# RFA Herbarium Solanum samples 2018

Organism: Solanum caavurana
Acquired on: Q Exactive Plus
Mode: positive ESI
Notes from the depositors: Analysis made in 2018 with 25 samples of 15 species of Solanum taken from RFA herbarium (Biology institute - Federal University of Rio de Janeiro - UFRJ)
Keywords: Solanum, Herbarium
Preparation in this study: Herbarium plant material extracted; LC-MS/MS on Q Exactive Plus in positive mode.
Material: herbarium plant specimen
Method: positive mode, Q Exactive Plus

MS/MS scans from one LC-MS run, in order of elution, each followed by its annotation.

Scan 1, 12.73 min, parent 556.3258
86.060 [618](C4H8NO+) 112.076 [118](C6H10NO+) 211.148 [25](C16H19+)
399.251 [26](C25H35O4+ loss of C7H11NO3) 425.269 [34](C27H37O4+ loss of C5H9NO3) 538.314 [55]
556.325 [1000](precursor)
Identity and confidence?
Ion formula probably C32H46NO7+.

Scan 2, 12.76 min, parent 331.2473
69.070 [208](C5H9+) 81.070 [182](C6H9+) 83.086 [269](C6H11+)
95.086 [199](C7H11+) 97.101 [371](C7H13+) 111.117 [239](C8H15+)
121.101 [199](C9H13+) 135.117 [181](C10H15+ loss of C8H20O5) 217.195 [433](C16H25+ loss of C2H10O5)
235.205 [716](C16H27O+ loss of C2H8O4) 253.216 [1000](C16H29O2+ loss of C2H6O3) 266.872 [246]
271.227 [505](C16H31O3+ loss of C2H4O2) 284.884 [227]
Annotation?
Likely formula C18H34O5 ([M+H]+, ion C18H35O5+).
Ranked candidates for C18H34O5 [M+H]+: CC(=O)OC(CCCCCCO)CCCCCCCCC(=O)O (in silico): 0.05 | CC(=O)OC(CCCCCCCO)CCCCCCCC(=O)O (in silico): 0.05 | something else: 0.90

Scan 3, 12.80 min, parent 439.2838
65.039 [43](C5H5+) 67.055 [385](C5H7+) 67.897 [63]
95.049 [484](C6H7O+) 135.080 [64](C9H11O+) 155.085 [74](C12H11+)
171.080 [90](C12H11O+) 267.174 [1000](C19H23O+ loss of C9H16O3) 309.219 [58]
403.263 [92](C28H35O2+ loss of 2 H2O) 421.273 [84](C28H37O3+ loss of H2O) 439.283 [339](precursor)
Best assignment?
The ion is C28H39O4+.

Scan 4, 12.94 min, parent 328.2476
81.070 [69](C6H9+) 97.101 [111](C7H13+) 107.086 [261](C8H11+)
121.101 [71](C9H13+) 125.096 [276](C8H13O+) 171.101 [70](C9H15O3+ loss of C9H19NO)
189.112 [500](C9H17O4+ loss of C9H17N) 213.149 [107](C12H21O3+ loss of C6H13NO) 239.179 [80](C18H23+ loss of H11NO4)
257.189 [233](C18H25O+ loss of H9NO3) 263.200 [83](C17H27O2+ loss of CH7NO2) 275.200 [641](C18H27O2+ loss of 2 H2O + NH3)
293.210 [421](C18H29O3+ loss of H2O + NH3) 311.221 [1000](C18H31O4+ loss of NH3)
Identity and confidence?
The ion is C18H34NO4+.

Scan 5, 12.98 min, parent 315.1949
81.070 [23](C6H9+) 93.070 [27](C7H9+) 95.086 [53](C7H11+)
107.086 [59](C8H11+) 111.117 [16](C8H15+) 121.065 [23](C8H9O+ loss of C12H18O2)
121.101 [195](C9H13+ loss of C11H14O3) 123.117 [26](C9H15+ loss of C11H12O3) 139.111 [78](C9H15O+ loss of C11H12O2)
149.096 [102](C10H13O+ loss of C10H14O2) 167.106 [117](C10H15O2+ loss of C10H12O) 269.189 [23](C19H25O+ loss of CH2O2)
287.200 [33](C19H27O2+ loss of CO) 315.195 [1000](precursor)
Which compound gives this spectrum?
The ion is C20H27O3+.

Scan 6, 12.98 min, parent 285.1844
59.050 [125](C3H7O+) 163.075 [25](C10H11O2+ loss of C9H14) 171.080 [195](C12H11O+ loss of C7H14O)
227.142 [355](C16H19O+ loss of C3H6O) 229.122 [110](C15H17O2+ loss of C4H8) 267.173 [72](C19H23O+ loss of H2O)
285.184 [1000](precursor)
Annotation?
The ion is C19H25O2+.

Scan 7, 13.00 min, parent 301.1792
95.086 [11](C7H11+) 109.101 [79](C8H13+ loss of C11H12O3) 117.070 [8](C9H9+ loss of C10H16O3)
131.085 [172](C10H11+ loss of C9H14O3) 143.085 [10](C11H11+ loss of C8H14O3) 173.096 [12](C12H13O+ loss of C7H12O2)
211.148 [11](C16H19+ loss of C3H6O3) 237.163 [12](C18H21+ loss of CH2O2 + H2O) 255.174 [201](C18H23O+ loss of CH2O2)
301.179 [1000](precursor)
Best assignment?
The ion is C19H25O3+. Class: Prenol lipids.

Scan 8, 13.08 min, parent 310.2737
60.045 [40](C2H6NO+) 74.061 [60](C3H8NO+) 95.086 [25](C7H11+)
274.188 [24] 274.253 [38](C19H32N+ loss of 2 H2O) 275.199 [25]
292.198 [221] 292.228 [136] 292.263 [545](C19H34NO+ loss of H2O)
293.211 [94] 310.273 [1000](precursor)
What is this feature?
The ion is C19H36NO2+.

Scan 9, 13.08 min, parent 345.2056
171.080 [35](C12H11O+ loss of C9H18O3) 203.106 [835](C13H15O2+ loss of C8H14O2) 227.142 [65](C16H19O+ loss of C5H10O3)
285.184 [168](C19H25O2+ loss of C2H4O2) 328.204 [35] 345.205 [1000](precursor)
What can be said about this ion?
Likely formula C21H28O4 ([M+H]+, ion C21H29O4+).
Ranked candidates for C21H28O4 [M+H]+: Methyl 15-hydroxy-7-oxodehydroabietate, COC(=O)C1(C)CCCC2(C)c3ccc(C(C)(C)O)cc3C(=O)CC12: 0.38 | COC(=O)C1(C)CCCC2(C)c3cc(OC)c(C(C)=O)cc3CCC12: 0.27 | COC(=O)C1(C)CCCC2(C)c3cc(O)c(C(C)C)cc3C(=O)CC12: 0.05 | something else: 0.30

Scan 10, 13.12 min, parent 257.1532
197.096 [41](C14H13O+ loss of C3H8O) 197.132 [85](C15H17+ loss of C2H4O2) 199.111 [1000](C14H15O+ loss of C3H6O)
239.142 [96](C17H19O+ loss of H2O) 240.096 [113] 257.153 [231](precursor)
Best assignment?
The ion is C17H21O2+.

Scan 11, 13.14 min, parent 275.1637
197.132 [115](C15H17+ loss of C2H6O3) 199.111 [1000](C14H15O+ loss of C3H8O2) 239.143 [136](C17H19O+ loss of 2 H2O)
257.153 [565](C17H21O2+ loss of H2O)
Best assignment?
The ion is C17H23O3+.

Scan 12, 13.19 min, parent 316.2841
69.070 [262](C5H9+) 81.070 [301](C6H9+) 83.086 [320](C6H11+)
95.086 [257](C7H11+) 97.101 [328](C7H13+) 111.117 [193](C8H15+)
116.071 [357] 155.143 [205](C10H19O+ loss of C8H19NO2) 245.226 [305](C18H29+ loss of H9NO3)
263.236 [406](C18H31O+ loss of 2 H2O + NH3) 280.263 [355](C18H34NO+ loss of 2 H2O) 281.246 [250](C18H33O2+ loss of H2O + NH3)
298.273 [1000](C18H36NO2+ loss of H2O) 299.257 [561](C18H35O3+ loss of NH3)
Identity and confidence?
The ion is C18H38NO3+.

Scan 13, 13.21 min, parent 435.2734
69.070 [91](C5H9+) 83.086 [106](C6H11+) 95.086 [78](C7H11+)
97.101 [209](C7H13+) 111.117 [135](C8H15+) 121.101 [62](C9H13+)
135.116 [73](C10H15+) 147.044 [1000](C9H7O2+) 161.132 [60](C12H17+)
165.054 [457](C9H9O3+) 217.194 [229](C16H25+) 235.205 [398](C16H27O+)
253.216 [629](C16H29O2+ loss of C9H10O4) 271.226 [237](C16H31O3+ loss of C9H8O3)
What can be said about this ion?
The ion is C25H39O6+.

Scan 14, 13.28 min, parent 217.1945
69.070 [26](C5H9+ loss of C11H16) 81.070 [41](C6H9+ loss of C10H16) 95.086 [51](C7H11+ loss of C9H14)
105.070 [40](C8H9+ loss of C8H16) 109.101 [43](C8H13+ loss of C8H12) 119.086 [66](C9H11+ loss of C7H14)
121.101 [107](C9H13+ loss of C7H12) 133.101 [105](C10H13+ loss of C6H12) 135.117 [91](C10H15+ loss of C6H10)
147.117 [98](C11H15+ loss of C5H10) 161.132 [97](C12H17+ loss of C4H8) 175.148 [42](C13H19+ loss of C3H6)
189.163 [24](C14H21+ loss of C2H4) 217.195 [1000](precursor)
Which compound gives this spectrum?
The ion is C16H25+.

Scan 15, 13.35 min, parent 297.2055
125.060 [80] 181.123 [58] 195.138 [65]
205.195 [46](C15H25+ loss of C2H4O4) 233.190 [158](C16H25O+ loss of CH2O2 + H2O) 251.200 [470](C16H27O2+ loss of CH2O2)
279.195 [1000](C17H27O3+ loss of H2O) 279.229 [52] 297.206 [429](precursor)
Which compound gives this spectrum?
Level 3: related to the [M+H]+ ion of a known compound, CC(C(=O)O)=C1CCC2(C)CCC(O)C(C)C2C1=O, with +C2H6 (+30.0470 Da). Formula C17H28O4, [M+H]+. Treat the relationship as a lead only.

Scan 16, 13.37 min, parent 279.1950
69.070 [146](C5H9+) 81.070 [117](C6H9+ loss of C11H18O3) 95.086 [148](C7H11+ loss of C10H16O3)
111.044 [181](C6H7O2+ loss of C11H20O) 123.117 [131](C9H15+ loss of C8H12O3) 125.060 [294](C7H9O2+ loss of C10H18O)
177.127 [135](C12H17O+ loss of C5H10O2) 181.122 [160](C11H17O2+ loss of C6H10O) 195.138 [199](C12H19O2+ loss of C5H8O)
205.195 [140](C15H25+ loss of C2H2O3) 215.179 [122](C16H23+ loss of CH2O2 + H2O) 233.189 [464](C16H25O+ loss of CH2O2)
251.200 [1000](C16H27O2+ loss of CO) 279.195 [731](precursor)
What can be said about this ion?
The ion is C17H27O3+.

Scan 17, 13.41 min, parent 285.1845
85.065 [838](C5H9O+) 225.127 [534](C16H17O+ loss of C3H8O) 249.184 [48]
267.174 [1000](C19H23O+ loss of H2O) 285.184 [209](precursor)
What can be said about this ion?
The ion is C19H25O2+.

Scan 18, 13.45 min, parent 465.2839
69.070 [45](C5H9+) 97.102 [45](C7H13+) 111.117 [53](C8H15+)
177.054 [1000](C10H9O3+) 195.065 [300](C10H11O4+) 217.195 [62](C16H25+)
235.206 [89](C16H27O+) 253.215 [177](C16H29O2+) 271.226 [90](C16H31O3+ loss of C10H10O4)
Which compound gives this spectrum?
Likely formula C26H40O7 ([M+H]+, ion C26H41O7+).
Ranked candidates for C26H40O7 [M+H]+: COc1cc(C=CC(=O)OC(CCCCCCO)CCCCCCCCC(=O)O)ccc1O (in silico): 0.09 | COc1cc(C=CC(=O)OCCCCCCC(O)CCCCCCCCC(=O)O)ccc1O (in silico): 0.03 | something else: 0.88

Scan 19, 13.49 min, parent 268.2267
67.055 [82](C5H7+) 81.070 [99](C6H9+ loss of C10H21NO2) 95.086 [121](C7H11+ loss of C9H19NO2)
97.101 [76](C7H13+ loss of C9H17NO2) 109.101 [164](C8H13+ loss of C8H17NO2) 121.101 [116](C9H13+ loss of C7H17NO2)
123.117 [95](C9H15+ loss of C7H15NO2) 125.096 [471](C8H13O+ loss of C8H17NO) 135.117 [96](C10H15+ loss of C6H15NO2)
205.195 [134](C15H25+ loss of CH5NO2) 215.179 [104](C16H23+ loss of 2 H2O + NH3) 233.189 [176](C16H25O+ loss of H2O + NH3)
251.200 [1000](C16H27O2+ loss of NH3) 268.226 [423](precursor)
Annotation?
The ion is C16H30NO2+.

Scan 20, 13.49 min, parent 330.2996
74.060 [450](C3H8NO+) 88.076 [21](C4H10NO+) 188.079 [19]
294.279 [46](C19H36NO+ loss of 2 H2O) 312.289 [108](C19H38NO2+ loss of H2O) 330.299 [1000](precursor)
Identity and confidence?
The ion is C19H40NO3+.

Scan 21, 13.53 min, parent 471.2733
67.896 [324] 109.101 [174](C8H13+) 125.059 [197](C7H9O2+)
127.112 [275](C8H15O+) 281.154 [365](C19H21O2+ loss of C9H18O4) 347.221 [212](C21H31O4+ loss of C7H8O2)
389.246 [203](C27H33O2+ loss of CH6O4) 407.256 [219] 409.272 [198](C27H37O3+ loss of CH2O3)
425.267 [426](C27H37O4+ loss of CH2O2) 435.046 [269] 435.252 [626](C28H35O4+ loss of 2 H2O)
453.263 [951](C28H37O5+ loss of H2O) 471.274 [1000](precursor)
Identity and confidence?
The ion is C28H39O6+.

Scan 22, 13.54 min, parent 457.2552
67.893 [19] 123.080 [15](C8H11O+) 187.036 [111](C9H8NaO3+)
187.096 [8](C9H15O4+) 293.208 [185](C16H30NaO3+ loss of C9H8O3) 421.033 [10]
421.294 [15] 457.255 [1000](precursor)
Identity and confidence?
Likely formula C25H38O6 ([M+Na]+, ion C25H38NaO6+).

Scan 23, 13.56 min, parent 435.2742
69.070 [76](C5H9+) 83.086 [79](C6H11+) 95.086 [76](C7H11+)
97.101 [159](C7H13+) 109.101 [64](C8H13+) 111.117 [102](C8H15+)
147.044 [1000](C9H7O2+) 165.054 [110](C9H9O3+) 217.194 [165](C16H25+)
235.205 [223](C16H27O+) 253.216 [360](C16H29O2+ loss of C9H10O4) 271.226 [197](C16H31O3+ loss of C9H8O3)
399.229 [66] 417.242 [121]
What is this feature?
Likely formula C25H38O6 ([M+H]+, ion C25H39O6+).

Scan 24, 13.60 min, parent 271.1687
69.070 [41](C5H9+) 71.049 [37](C4H7O+) 81.070 [36](C6H9+ loss of C12H14O2)
83.086 [38](C6H11+ loss of C12H12O2) 95.086 [50](C7H11+ loss of C11H12O2) 97.101 [69](C7H13+ loss of C11H10O2)
111.117 [38](C8H15+ loss of C10H8O2) 211.111 [590](C15H15O+ loss of C3H8O) 211.147 [39](C16H19+ loss of C2H4O2)
217.194 [62] 235.206 [50] 253.158 [631](C18H21O+ loss of H2O)
253.194 [39] 271.168 [1000](precursor)
What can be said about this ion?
The ion is C18H23O2+.

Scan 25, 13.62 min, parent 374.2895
72.045 [104](C3H6NO+) 74.060 [35](C3H8NO+) 76.040 [40](C2H6NO2+)
88.040 [66](C3H6NO2+) 118.050 [490](C4H8NO3+) 308.258 [23](C19H34NO2+ loss of CH6O3)
310.273 [22](C19H36NO2+ loss of CH2O2 + H2O) 338.268 [57](C20H36NO3+ loss of 2 H2O) 356.278 [90]
374.289 [1000](precursor)
Best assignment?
Likely formula C20H39NO5 ([M+H]+, ion C20H40NO5+).

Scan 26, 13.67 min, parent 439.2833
67.937 [62] 67.941 [57] 95.086 [43](C7H11+)
109.101 [87](C8H13+) 121.101 [46](C9H13+) 171.080 [63](C12H11O+)
265.158 [43](C19H21O+ loss of C9H18O3) 283.169 [216](C19H23O2+ loss of C9H16O2) 309.183 [39]
393.279 [84](C27H37O2+ loss of CH2O2) 401.089 [36] 403.260 [145]
421.273 [295](C28H37O3+ loss of H2O) 439.284 [1000](precursor)
Annotation?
The ion is C28H39O4+.

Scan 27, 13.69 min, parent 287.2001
85.065 [358](C5H9O+) 147.117 [41](C11H15+ loss of C8H12O2) 149.096 [40](C10H13O+ loss of C9H14O)
163.111 [27](C11H15O+ loss of C8H12O) 199.111 [44](C14H15O+ loss of C5H12O) 213.127 [107](C15H17O+ loss of C4H10O)
227.143 [55](C16H19O+ loss of C3H8O) 227.179 [29](C17H23+ loss of C2H4O2) 231.137 [196](C15H19O2+ loss of C4H8)
241.194 [22](C18H25+ loss of CH2O2) 245.153 [147](C16H21O2+ loss of C3H6) 251.178 [38](C19H23+ loss of 2 H2O)
269.189 [229](C19H25O+ loss of H2O) 287.200 [1000](precursor)
Identity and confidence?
The ion is C19H27O2+.

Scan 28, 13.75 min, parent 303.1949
85.065 [304](C5H9O+) 95.086 [157](C7H11+) 113.096 [132](C7H13O+ loss of C12H14O2)
121.101 [104](C9H13+ loss of C10H14O3) 149.096 [76](C10H13O+ loss of C9H14O2) 161.096 [94](C11H13O+ loss of C8H14O2)
219.138 [123](C14H19O2+ loss of C5H8O) 221.117 [130](C13H17O3+ loss of C6H10) 225.163 [73](C17H21+ loss of C2H6O3)
239.179 [92](C18H23+ loss of CH2O2 + H2O) 257.189 [552](C18H25O+ loss of CH2O2) 275.200 [291](C18H27O2+ loss of CO)
285.184 [420](C19H25O2+ loss of H2O) 303.195 [1000](precursor)
What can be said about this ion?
The ion is C19H27O3+.

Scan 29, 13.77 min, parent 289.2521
95.086 [96](C7H11+ loss of C13H22O) 109.101 [197](C8H13+ loss of C12H20O) 123.117 [120](C9H15+ loss of C11H18O)
147.117 [80](C11H15+ loss of C9H18O) 149.132 [130](C11H17+ loss of C9H16O) 163.148 [214](C12H19+ loss of C8H14O)
175.148 [127](C13H19+ loss of C7H14O) 201.163 [89](C15H21+ loss of C5H12O) 215.179 [253](C16H23+ loss of C4H10O)
217.195 [245](C16H25+ loss of C4H8O) 231.210 [220](C17H27+ loss of C3H6O) 245.226 [291](C18H29+ loss of C2H4O)
271.241 [642](C20H31+ loss of H2O) 289.252 [1000](precursor)
What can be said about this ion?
The ion is C20H33O+.

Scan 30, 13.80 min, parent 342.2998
97.065 [145](C6H9O+) 109.101 [69](C8H13+) 121.101 [63](C9H13+)
149.132 [85](C11H17+ loss of C9H23NO3) 163.148 [73](C12H19+ loss of C8H21NO3) 189.162 [82]
191.178 [90] 215.179 [114] 217.194 [233]
231.211 [103](C17H27+ loss of C3H13NO3) 245.225 [358] 271.241 [620](C20H31+ loss of H9NO3)
289.252 [1000](C20H33O+ loss of 2 H2O + NH3) 342.298 [216](precursor)
Identity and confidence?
The ion is C20H40NO3+.

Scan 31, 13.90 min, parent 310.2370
57.070 [365](C4H9+) 127.112 [420](C8H15O+ loss of C10H17NO2) 147.117 [81](C11H15+ loss of C7H17NO3)
149.096 [362](C10H13O+ loss of C8H19NO2) 156.101 [78](C8H14NO2+ loss of C10H18O) 166.122 [142](C10H16NO+ loss of C8H16O2)
179.143 [147](C12H19O+ loss of C6H13NO2) 183.138 [129](C11H19O2+ loss of C7H13NO) 229.195 [81](C17H25+ loss of CH7NO3)
247.205 [795](C17H27O+ loss of CH5NO2) 275.200 [1000](C18H27O2+ loss of H2O + NH3) 292.226 [786](C18H30NO2+ loss of H2O)
293.210 [762](C18H29O3+ loss of NH3) 310.238 [347](precursor)
Identity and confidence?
The ion is C18H32NO3+.

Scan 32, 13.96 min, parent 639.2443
88.022 [46] 350.898 [30] 515.205 [26](C31H31O7+ loss of C4H4N4O)
533.218 [56] 545.218 [50] 551.226 [20]
561.211 [231](C30H31N3O8+•) 571.195 [25](C31H29N3O8+•) 580.227 [32]
589.209 [101](C34H29N4O6+ loss of CH6O2) 593.238 [30](C34H33N4O6+ loss of CH2O2) 607.220 [25]
621.234 [162](C35H33N4O7+ loss of H2O) 639.243 [1000](precursor)
What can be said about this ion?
Likely formula C35H34N4O8 ([M+H]+, ion C35H35N4O8+).

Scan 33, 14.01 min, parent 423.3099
81.070 [122](C6H9+) 83.086 [132](C6H11+) 95.086 [125](C7H11+)
97.101 [387](C7H13+) 107.086 [129](C8H11+) 121.101 [164](C9H13+)
125.096 [565](C8H13O+) 135.116 [132](C10H15+) 189.112 [898](C9H17O4+)
217.195 [123](C16H25+) 369.278 [122](C25H37O2+ loss of 3 H2O) 387.289 [307](C25H39O3+ loss of 2 H2O)
405.299 [1000](C25H41O4+ loss of H2O) 423.310 [722](precursor)
Identity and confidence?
Ion formula probably C25H43O5+.
